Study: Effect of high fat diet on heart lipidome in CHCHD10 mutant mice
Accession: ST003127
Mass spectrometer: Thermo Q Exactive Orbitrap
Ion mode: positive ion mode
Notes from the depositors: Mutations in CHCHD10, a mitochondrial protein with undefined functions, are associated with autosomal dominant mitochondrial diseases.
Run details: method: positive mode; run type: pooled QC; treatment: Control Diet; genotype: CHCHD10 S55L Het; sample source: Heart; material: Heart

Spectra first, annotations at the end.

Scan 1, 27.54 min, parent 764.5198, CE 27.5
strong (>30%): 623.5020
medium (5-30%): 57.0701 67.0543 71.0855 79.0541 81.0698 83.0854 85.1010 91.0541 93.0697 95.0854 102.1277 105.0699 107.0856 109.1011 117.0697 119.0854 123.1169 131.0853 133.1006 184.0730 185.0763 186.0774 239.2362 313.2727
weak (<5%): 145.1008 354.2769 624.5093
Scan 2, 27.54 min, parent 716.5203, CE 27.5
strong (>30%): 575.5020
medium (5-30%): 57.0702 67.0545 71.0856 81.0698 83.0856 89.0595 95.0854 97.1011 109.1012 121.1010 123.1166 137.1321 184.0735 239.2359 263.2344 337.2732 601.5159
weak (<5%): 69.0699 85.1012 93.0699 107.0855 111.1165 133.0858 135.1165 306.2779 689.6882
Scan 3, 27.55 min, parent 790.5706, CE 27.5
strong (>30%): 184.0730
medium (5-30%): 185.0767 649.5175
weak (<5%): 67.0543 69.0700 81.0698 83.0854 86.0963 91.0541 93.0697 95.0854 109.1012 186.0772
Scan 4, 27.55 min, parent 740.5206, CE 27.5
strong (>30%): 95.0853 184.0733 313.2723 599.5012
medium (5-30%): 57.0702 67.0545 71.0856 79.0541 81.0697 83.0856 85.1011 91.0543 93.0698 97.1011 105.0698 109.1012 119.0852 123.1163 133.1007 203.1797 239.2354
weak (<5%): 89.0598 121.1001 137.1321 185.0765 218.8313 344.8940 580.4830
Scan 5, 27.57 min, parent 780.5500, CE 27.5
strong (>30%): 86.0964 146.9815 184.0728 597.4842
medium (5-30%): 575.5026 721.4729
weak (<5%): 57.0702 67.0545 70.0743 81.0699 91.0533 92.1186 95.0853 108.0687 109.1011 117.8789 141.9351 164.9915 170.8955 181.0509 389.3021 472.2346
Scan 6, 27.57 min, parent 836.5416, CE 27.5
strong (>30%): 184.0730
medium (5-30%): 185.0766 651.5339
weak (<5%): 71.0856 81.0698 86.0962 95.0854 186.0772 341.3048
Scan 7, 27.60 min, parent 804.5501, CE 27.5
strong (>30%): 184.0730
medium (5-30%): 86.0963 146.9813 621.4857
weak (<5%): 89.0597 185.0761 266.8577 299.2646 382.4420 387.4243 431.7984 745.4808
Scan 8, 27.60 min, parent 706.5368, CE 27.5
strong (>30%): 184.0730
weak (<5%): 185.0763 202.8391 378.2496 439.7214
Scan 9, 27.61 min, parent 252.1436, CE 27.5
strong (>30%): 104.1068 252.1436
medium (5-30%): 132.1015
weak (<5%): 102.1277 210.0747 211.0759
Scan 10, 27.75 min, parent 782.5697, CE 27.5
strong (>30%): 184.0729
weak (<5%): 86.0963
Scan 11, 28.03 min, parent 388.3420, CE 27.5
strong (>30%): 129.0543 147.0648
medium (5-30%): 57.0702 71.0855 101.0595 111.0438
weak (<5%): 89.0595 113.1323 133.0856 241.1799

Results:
1 (764.5198): Composition C41H76NNaO8P+; not identified further. Likely class: Glycerophospholipids. This ion alone may not settle the call.
Fragment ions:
57.0701: C4H9+
67.0543: C5H7+
71.0855: C5H11+
79.0541: C6H7+
81.0698: C6H9+
83.0854: C6H11+
85.1010: C6H13+
91.0541: C7H7+
93.0697: C7H9+
95.0854: C7H11+
102.1277: C6H16N+
105.0699: C8H9+
107.0856: C8H11+
109.1011: C8H13+
117.0697: C9H9+
119.0854: C9H11+
123.1169: C9H15+
131.0853: C10H11+
133.1006: C10H13+
145.1008: C11H13+
239.2362: C16H31O+
313.2727: C19H37O3+
2 (716.5203): Composition C39H75NO8P+; not identified further. Likely class: Glycerophospholipids.
Fragment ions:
57.0702: C4H9+
67.0545: C5H7+
69.0699: C5H9+
71.0856: C5H11+
81.0698: C6H9+
83.0856: C6H11+
85.1012: C6H13+
95.0854: C7H11+
97.1011: C7H13+
109.1012: C8H13+
121.1010: C9H13+
123.1166: C9H15+
137.1321: C10H17+
239.2359: C16H31O+
337.2732: C21H37O3+
575.5020: C37H67O4+
3 (790.5706): [M+H]+ of PC O-38:7, C46H80NO7P.
Fragment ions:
86.0963: C5H12N+
4 (740.5206): Composition C41H75NO8P+; not identified further. Likely class: Glycerophospholipids.
Fragment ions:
57.0702: C4H9+
67.0545: C5H7+
71.0856: C5H11+
79.0541: C6H7+
81.0697: C6H9+
83.0856: C6H11+
85.1011: C6H13+
91.0543: C7H7+
93.0698: C7H9+
95.0853: C7H11+
97.1011: C7H13+
105.0698: C8H9+
109.1012: C8H13+
119.0852: C9H11+
123.1163: C9H15+
133.1007: C10H13+
137.1321: C10H17+
203.1797: C15H23+
313.2723: C19H37O3+
580.4830: C35H67NO3P+
599.5012: C39H67O4+
5 (780.5500): Likely formula C42H80NO8P ([M+Na]+, ion C42H80NNaO8P+).
Fragment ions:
57.0702: C4H9+
86.0964: C5H12N+
95.0853: C7H11+
146.9815: C2H5NaO4P+
389.3021: C23H42NaO3+
575.5026: C37H67O4+
6 (836.5416): Likely formula C46H78NO10P ([M+H]+, ion C46H79NO10P+). Likely class: Glycerophospholipids.
Fragment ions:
651.5339: C43H71O4+
7 (804.5501): [M+H]+ of PC 38:7, C46H78NO8P.
Fragment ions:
86.0963: C5H12N+
8 (706.5368): [M+H]+ of PC 30:0, C38H76NO8P (rule-based lipid annotation).
9 (252.1436): Tentative composition C10H22NO6+.
Fragment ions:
102.1277: C6H16N+
104.1068: C5H14NO+
132.1015: C6H14NO2+
252.1436: precursor
10 (782.5697): [M+H]+ of PC 36:4, C44H80NO8P.
11 (388.3420): Di(2-ethylhexyl) adipate, CCCCC(CC)COC(=O)CCCCC(=O)OCC(CC)CCCC or a close isomer (C22H42O4, [M+NH4]+). Likely class: Fatty Acyls.
Fragment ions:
57.0702: C4H9+
71.0855: C5H11+
101.0595: C5H9O2+
111.0438: C6H7O2+
129.0543: C6H9O3+
147.0648: C6H11O4+
Structure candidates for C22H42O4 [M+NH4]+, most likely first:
Di(2-ethylhexyl) adipate, CCCCC(CC)COC(=O)CCCCC(=O)OCC(CC)CCCC, p=0.47
none of these, p=0.53
